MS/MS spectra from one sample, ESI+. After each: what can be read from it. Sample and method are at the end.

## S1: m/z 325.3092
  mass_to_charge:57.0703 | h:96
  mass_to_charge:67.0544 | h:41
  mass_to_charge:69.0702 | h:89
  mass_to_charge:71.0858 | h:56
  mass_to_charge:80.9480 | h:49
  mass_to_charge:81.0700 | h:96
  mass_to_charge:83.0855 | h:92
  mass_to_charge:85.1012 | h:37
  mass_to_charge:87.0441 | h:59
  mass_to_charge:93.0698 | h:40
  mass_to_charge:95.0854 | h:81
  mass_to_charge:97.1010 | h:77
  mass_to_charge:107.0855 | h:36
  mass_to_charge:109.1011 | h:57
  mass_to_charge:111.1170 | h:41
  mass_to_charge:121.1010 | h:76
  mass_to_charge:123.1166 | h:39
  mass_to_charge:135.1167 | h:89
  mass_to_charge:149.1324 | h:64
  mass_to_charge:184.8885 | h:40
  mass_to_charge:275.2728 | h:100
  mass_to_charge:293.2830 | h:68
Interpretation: Composition C21H41O2+; not identified further. Class: Fatty Acyls. (p = 0.95). Retention 349 s.
Peak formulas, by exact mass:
57.0703 C4H9+
67.0544 C5H7+
69.0702 C5H9+
71.0858 C5H11+
81.0700 C6H9+
83.0855 C6H11+
85.1012 C6H13+
87.0441 C4H7O2+
93.0698 C7H9+
95.0854 C7H11+
97.1010 C7H13+
107.0855 C8H11+
109.1011 C8H13+
111.1170 C8H15+
121.1010 C9H13+
123.1166 C9H15+
135.1167 C10H15+
149.1324 C11H17+
275.2728 C20H35+
293.2830 C20H37O+

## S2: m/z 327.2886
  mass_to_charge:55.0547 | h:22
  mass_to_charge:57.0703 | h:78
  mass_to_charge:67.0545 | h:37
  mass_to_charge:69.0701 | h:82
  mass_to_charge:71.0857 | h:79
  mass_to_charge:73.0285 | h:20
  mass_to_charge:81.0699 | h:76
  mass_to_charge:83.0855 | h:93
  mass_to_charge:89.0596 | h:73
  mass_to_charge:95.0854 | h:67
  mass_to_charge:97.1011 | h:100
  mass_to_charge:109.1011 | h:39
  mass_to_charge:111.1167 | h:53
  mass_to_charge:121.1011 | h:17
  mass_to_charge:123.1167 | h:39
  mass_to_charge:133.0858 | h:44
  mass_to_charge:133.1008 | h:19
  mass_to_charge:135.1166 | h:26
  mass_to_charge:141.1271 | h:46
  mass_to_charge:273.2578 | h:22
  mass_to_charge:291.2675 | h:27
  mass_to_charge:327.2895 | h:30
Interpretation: Level 3: related to the [M+H-H2O]+ ion of 9,10-Dihydroxystearic acid, CCCCCCCCC(O)C(O)CCCCCCCC(=O)O, with +C2H4 (+28.0313 Da). Ion formula C20H39O3+. Treat the relationship as a lead only. Retention 319 s.
Peak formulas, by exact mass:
55.0547 C4H7+
57.0703 C4H9+
67.0545 C5H7+
69.0701 C5H9+
71.0857 C5H11+
81.0699 C6H9+
83.0855 C6H11+
95.0854 C7H11+
97.1011 C7H13+
109.1011 C8H13+
111.1167 C8H15+
123.1167 C9H15+
133.1008 C10H13+
141.1271 C9H17O+
273.2578 C20H33+
291.2675 C20H35O+
327.2895 precursor

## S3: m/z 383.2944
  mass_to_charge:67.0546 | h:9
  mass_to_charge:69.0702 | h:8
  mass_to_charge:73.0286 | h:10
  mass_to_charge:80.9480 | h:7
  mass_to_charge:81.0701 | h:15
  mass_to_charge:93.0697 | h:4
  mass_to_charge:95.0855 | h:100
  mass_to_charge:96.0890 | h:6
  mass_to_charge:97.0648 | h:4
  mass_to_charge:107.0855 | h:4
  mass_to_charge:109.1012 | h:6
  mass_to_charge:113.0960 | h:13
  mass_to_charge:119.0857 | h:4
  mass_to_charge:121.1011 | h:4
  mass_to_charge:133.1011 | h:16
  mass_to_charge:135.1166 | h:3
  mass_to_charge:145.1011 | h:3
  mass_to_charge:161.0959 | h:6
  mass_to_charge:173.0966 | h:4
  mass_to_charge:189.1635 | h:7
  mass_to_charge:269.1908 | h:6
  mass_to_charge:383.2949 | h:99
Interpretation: Composition C26H39O2+; not identified further. Class: Steroids and steroid derivatives. (p = 0.97). Retention 299 s.
Peak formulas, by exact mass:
67.0546 C5H7+
69.0702 C5H9+
73.0286 C3H5O2+
81.0701 C6H9+
95.0855 C7H11+
109.1012 C8H13+
113.0960 C7H13O+
133.1011 C10H13+
161.0959 C11H13O+
189.1635 C14H21+
269.1908 C19H25O+
383.2949 precursor

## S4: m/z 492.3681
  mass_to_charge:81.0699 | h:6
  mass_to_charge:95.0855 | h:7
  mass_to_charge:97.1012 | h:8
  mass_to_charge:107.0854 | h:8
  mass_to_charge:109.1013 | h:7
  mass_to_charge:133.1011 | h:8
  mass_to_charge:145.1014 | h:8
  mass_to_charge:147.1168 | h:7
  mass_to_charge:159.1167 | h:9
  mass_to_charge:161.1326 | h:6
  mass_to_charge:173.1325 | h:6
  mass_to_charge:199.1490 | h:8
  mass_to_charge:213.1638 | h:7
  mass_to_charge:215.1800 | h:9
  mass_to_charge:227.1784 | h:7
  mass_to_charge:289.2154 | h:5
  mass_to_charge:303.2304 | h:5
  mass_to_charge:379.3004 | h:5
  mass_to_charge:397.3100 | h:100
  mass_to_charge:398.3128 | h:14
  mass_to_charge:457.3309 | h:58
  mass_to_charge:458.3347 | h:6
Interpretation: C29H50NO5+; most likely C29H46O5 as [M+NH4]+. No structure assigned. Class: Steroids and steroid derivatives. (p = 0.95). Retention 308 s.
Peak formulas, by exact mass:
81.0699 C6H9+
95.0855 C7H11+
97.1012 C7H13+
107.0854 C8H11+
109.1013 C8H13+
133.1011 C10H13+
145.1014 C11H13+
147.1168 C11H15+
159.1167 C12H15+
161.1326 C12H17+
173.1325 C13H17+
199.1490 C15H19+
213.1638 C16H21+
215.1800 C16H23+
227.1784 C17H23+
289.2154 C19H29O2+
303.2304 C20H31O2+
379.3004 C27H39O+
397.3100 C27H41O2+
457.3309 C29H45O4+

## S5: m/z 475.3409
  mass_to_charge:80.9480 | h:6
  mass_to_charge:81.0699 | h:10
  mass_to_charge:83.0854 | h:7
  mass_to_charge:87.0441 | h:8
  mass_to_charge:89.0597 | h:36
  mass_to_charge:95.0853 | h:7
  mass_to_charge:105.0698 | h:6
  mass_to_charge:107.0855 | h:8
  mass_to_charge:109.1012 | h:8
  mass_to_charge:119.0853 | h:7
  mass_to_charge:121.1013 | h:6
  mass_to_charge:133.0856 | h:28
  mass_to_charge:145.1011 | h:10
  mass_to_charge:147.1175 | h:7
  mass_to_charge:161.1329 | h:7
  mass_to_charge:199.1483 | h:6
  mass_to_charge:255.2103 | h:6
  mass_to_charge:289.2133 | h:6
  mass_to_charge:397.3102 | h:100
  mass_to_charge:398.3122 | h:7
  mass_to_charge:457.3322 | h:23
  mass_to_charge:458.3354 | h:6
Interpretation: Composition C29H47O5+; not identified further. Class: Steroids and steroid derivatives. (p = 0.99). Retention 310 s.
Peak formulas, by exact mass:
81.0699 C6H9+
83.0854 C6H11+
87.0441 C4H7O2+
95.0853 C7H11+
105.0698 C8H9+
107.0855 C8H11+
109.1012 C8H13+
119.0853 C9H11+
121.1013 C9H13+
145.1011 C11H13+
147.1175 C11H15+
161.1329 C12H17+
199.1483 C15H19+
255.2103 C19H27+
397.3102 C27H41O2+
457.3322 C29H45O4+

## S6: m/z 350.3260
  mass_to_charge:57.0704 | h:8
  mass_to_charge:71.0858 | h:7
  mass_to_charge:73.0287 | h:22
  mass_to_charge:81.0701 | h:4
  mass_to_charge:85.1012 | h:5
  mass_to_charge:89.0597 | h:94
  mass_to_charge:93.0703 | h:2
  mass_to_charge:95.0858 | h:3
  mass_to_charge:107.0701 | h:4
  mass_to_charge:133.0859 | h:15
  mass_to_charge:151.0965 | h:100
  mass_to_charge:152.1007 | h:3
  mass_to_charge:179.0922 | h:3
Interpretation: C19H44NO4+; most likely C19H40O4 as [M+NH4]+. No structure assigned. Class: Organooxygen compounds. (p = 0.94). Retention 309 s.
Peak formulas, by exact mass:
57.0704 C4H9+
71.0858 C5H11+
73.0287 C3H5O2+
85.1012 C6H13+
107.0701 C4H11O3+
151.0965 C6H15O4+
Chance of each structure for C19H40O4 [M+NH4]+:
2-[2-(2-tridecoxyethoxy)ethoxy]ethanol, CCCCCCCCCCCCCOCCOCCOCCO, p=0.50
2-[2-(2-tridecan-2-yloxyethoxy)ethoxy]ethanol, CCCCCCCCCCCC(C)OCCOCCOCCO, p=0.09
something else, p=0.41

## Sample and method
Source given for the study: environmental samples
Mass spectrometer: Q Exactive
Preparation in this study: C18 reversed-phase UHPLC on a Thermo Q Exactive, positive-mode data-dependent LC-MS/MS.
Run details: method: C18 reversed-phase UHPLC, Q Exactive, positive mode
Project: EMP 500 Metabolomics
Repository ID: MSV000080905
